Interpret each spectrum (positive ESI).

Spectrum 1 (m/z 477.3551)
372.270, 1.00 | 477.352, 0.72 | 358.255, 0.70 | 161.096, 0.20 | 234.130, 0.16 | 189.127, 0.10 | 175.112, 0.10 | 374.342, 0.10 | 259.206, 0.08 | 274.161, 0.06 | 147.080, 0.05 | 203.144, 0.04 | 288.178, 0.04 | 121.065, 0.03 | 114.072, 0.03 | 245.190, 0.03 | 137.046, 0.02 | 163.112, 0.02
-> Unknown. Eluted at 303 s.

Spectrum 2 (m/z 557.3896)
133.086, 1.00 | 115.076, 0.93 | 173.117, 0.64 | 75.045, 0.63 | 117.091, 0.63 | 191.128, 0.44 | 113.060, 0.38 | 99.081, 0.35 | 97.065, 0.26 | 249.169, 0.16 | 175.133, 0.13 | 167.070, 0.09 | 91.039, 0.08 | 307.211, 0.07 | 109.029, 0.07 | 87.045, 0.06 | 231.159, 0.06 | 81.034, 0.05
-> Fragment formulas: 173.117 C9H17O3+, 133.086 C6H13O3+, 115.076 C6H11O2+. C27H57O11+; most likely C27H56O11 as [M+H]+. No structure assigned. Estimated probability 0.96. Eluted at 303 s.

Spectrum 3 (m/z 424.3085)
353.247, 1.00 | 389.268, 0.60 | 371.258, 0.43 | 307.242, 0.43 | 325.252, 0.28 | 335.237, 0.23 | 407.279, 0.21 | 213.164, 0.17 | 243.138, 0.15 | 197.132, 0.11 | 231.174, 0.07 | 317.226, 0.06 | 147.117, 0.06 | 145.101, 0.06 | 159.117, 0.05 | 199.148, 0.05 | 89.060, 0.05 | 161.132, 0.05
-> Main product ions: 389.268 C24H37O4+, 371.258 C24H35O3+, 353.247 C24H33O2+, 307.242 C23H31+. 3-alpha-7-beta-12-keto, CC(CCC(=O)O)C1CCC2C3C(O)CC4CC(O)CCC4(C)C3CC(=O)C12C or a close isomer (C24H38O5, [M+NH4]+). Class: Steroids and steroid derivatives. Estimated probability 0.92. Eluted at 304 s.
Structure candidates for C24H38O5 [M+NH4]+, most likely first: 0.39 3-alpha-7-beta-12-keto, CC(CCC(=O)O)C1CCC2C3C(O)CC4CC(O)CCC4(C)C3CC(=O)C12C; 0.61 none of these

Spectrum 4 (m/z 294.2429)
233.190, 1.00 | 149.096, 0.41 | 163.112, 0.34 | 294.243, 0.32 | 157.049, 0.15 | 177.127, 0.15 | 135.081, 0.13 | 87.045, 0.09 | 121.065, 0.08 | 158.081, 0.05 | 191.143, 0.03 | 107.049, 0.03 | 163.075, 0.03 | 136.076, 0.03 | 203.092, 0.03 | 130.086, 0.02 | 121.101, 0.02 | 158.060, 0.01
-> Fragments: 233.190 C16H25O+, 149.096 C10H13O+. The ion is C18H32NO2+. Estimated probability 1.00. Eluted at 305 s.

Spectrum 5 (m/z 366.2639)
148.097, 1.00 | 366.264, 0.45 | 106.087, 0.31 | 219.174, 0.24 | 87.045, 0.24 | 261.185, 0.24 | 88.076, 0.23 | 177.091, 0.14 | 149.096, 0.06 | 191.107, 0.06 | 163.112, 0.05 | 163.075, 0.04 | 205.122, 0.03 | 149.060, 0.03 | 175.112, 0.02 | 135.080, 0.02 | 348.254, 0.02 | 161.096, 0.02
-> C21H36NO4+; most likely C21H35NO4 as [M+H]+. No structure assigned. Estimated probability 0.97. Eluted at 306 s.

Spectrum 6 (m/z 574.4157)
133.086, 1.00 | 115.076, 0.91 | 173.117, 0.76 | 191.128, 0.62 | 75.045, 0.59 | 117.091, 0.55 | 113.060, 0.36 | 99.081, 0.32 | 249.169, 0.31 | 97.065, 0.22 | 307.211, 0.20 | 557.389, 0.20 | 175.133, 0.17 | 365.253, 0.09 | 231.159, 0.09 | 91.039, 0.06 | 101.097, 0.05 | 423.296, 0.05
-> Main product ions: 173.117 C9H17O3+, 133.086 C6H13O3+, 115.076 C6H11O2+. C27H60NO11+; most likely C27H56O11 as [M+NH4]+. No structure assigned. Estimated probability 0.93. Eluted at 307 s.

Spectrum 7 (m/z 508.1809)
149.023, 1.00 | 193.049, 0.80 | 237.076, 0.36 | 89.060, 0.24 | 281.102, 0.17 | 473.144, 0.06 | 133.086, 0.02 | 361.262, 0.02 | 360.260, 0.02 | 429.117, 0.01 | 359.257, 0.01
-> Fragments: 237.076 C12H13O5+, 193.049 C10H9O4+, 149.023 C8H5O3+. C24H30NO11+; most likely C24H26O11 as [M+NH4]+. No structure assigned. Estimated probability 1.00. Eluted at 308 s.

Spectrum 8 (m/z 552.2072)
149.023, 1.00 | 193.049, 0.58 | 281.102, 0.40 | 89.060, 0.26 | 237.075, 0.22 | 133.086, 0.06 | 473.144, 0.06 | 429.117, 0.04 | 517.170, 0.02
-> Assigned ions: 281.102 C14H17O6+, 193.049 C10H9O4+, 149.023 C8H5O3+, 89.060 C4H9O2+. C26H34NO12+; most likely C26H30O12 as [M+NH4]+. No structure assigned. Estimated probability 0.99. Eluted at 308 s.

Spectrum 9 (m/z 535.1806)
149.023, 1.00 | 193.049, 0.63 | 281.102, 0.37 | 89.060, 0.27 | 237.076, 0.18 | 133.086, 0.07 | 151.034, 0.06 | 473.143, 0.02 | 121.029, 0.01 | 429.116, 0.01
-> Assigned ions: 193.049 C10H9O4+, 149.023 C8H5O3+. The ion is C26H31O12+. Class: Carboxylic acids and derivatives. Estimated probability 0.99. Eluted at 309 s.

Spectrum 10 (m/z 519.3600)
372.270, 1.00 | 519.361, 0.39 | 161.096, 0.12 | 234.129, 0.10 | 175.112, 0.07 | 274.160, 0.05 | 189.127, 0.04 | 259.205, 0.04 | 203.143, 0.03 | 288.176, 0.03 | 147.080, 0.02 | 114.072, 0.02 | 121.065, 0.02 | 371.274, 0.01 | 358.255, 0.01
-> No confident match or formula. Eluted at 310 s.

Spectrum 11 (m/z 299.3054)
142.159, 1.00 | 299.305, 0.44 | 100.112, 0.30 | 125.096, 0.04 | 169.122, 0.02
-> Assigned ions: 142.159 C9H20N+, 100.112 C6H14N+. C18H39N2O+; most likely C18H38N2O as [M+H]+. No structure assigned. Estimated probability 0.91. Eluted at 312 s.
Structure candidates for C18H38N2O [M+H]+, most likely first: 0.28 N,N-dibutyl-2-(dibutylamino)acetamide, CCCCN(CCCC)CC(=O)N(CCCC)CCCC; 0.04 CCCCCN(CC1C(NC)C(C)(C)OC1(C)C)C(C)C; 0.03 CCCCN(CCCC)CC1C(NC)C(C)(C)OC1(C)C; 0.65 none of these

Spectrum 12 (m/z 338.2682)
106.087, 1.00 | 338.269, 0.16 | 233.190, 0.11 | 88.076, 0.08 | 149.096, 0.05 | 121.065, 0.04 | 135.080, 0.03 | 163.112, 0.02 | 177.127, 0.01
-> Assigned ions: 233.190 C16H25O+, 149.096 C10H13O+, 121.065 C8H9O+, 106.087 C4H12NO2+, 88.076 C4H10NO+. C20H36NO3+; most likely C20H35NO3 as [M+H]+. No structure assigned. Estimated probability 0.99. Eluted at 315 s.
Structure candidates for C20H35NO3 [M+H]+, most likely first: 0.21 2-[[bis(2-hydroxyethyl)amino]methyl]-4-nonylphenol, CCCCCCCCCc1ccc(O)c(CN(CCO)CCO)c1; 0.79 none of these

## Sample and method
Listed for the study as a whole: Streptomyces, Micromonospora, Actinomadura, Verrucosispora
Acquired on: Q Exactive
Sample metadata: time: 7 days; strain: PTE-017; material: bacterial culture crude extract; medium: medium A1; extract: ethyl acetate; method: Q Exactive, C18, positive mode
Title: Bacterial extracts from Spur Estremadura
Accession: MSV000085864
